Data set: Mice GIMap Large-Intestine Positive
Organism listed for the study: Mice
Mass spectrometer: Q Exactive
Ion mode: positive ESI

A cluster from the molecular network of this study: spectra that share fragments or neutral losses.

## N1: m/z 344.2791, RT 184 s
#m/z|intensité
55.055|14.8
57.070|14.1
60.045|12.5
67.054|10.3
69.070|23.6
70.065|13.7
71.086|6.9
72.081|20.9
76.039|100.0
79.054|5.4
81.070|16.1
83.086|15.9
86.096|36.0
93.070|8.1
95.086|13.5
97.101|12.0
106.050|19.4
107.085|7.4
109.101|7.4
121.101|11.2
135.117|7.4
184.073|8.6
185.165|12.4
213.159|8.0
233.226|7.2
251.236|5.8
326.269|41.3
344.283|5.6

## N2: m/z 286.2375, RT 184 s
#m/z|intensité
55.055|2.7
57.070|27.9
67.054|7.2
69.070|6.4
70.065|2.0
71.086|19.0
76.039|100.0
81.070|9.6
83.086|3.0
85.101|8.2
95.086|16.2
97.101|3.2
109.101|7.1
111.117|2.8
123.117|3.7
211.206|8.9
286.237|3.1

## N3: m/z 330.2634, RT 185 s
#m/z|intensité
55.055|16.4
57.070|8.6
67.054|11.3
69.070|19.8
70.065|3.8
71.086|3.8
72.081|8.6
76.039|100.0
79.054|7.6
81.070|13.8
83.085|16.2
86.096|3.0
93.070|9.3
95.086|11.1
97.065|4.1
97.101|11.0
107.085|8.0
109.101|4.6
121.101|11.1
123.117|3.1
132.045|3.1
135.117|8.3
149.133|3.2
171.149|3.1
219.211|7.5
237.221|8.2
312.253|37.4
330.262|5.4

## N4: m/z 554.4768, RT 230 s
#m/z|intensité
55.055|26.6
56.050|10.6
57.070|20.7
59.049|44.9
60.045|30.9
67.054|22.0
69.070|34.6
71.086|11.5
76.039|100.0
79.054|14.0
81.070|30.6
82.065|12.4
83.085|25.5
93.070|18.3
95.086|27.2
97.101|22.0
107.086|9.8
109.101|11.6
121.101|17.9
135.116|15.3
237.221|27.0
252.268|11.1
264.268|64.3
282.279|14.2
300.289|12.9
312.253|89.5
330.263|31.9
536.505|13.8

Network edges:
N1 - N3: 14.016 (+CH2)
N4 - N3: 224.213 (+C15H28O)
N3 - N2: 44.026 (+C2H4O)

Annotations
N3: [M+H]+, C18H35NO4, CCCCCCCCCCCCCC(O)CC(=O)NCC(=O)O, 3-hydroxyhexadecanoyl glycine [level 2] Chain, branch and double-bond positions are not determined.
N1: Composition C19H38NO4+; not identified further. Class: Carboxylic acids and derivatives.
N4: Best ion formula, uncertain: C33H64NO5+.
N2: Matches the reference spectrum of Gly-C14:0. Formula C16H31NO3, ion [M+H]+, structure CCCCCCCCCCCCCC(=O)NCC(=O)O. Chain, branch and double-bond positions are not determined.
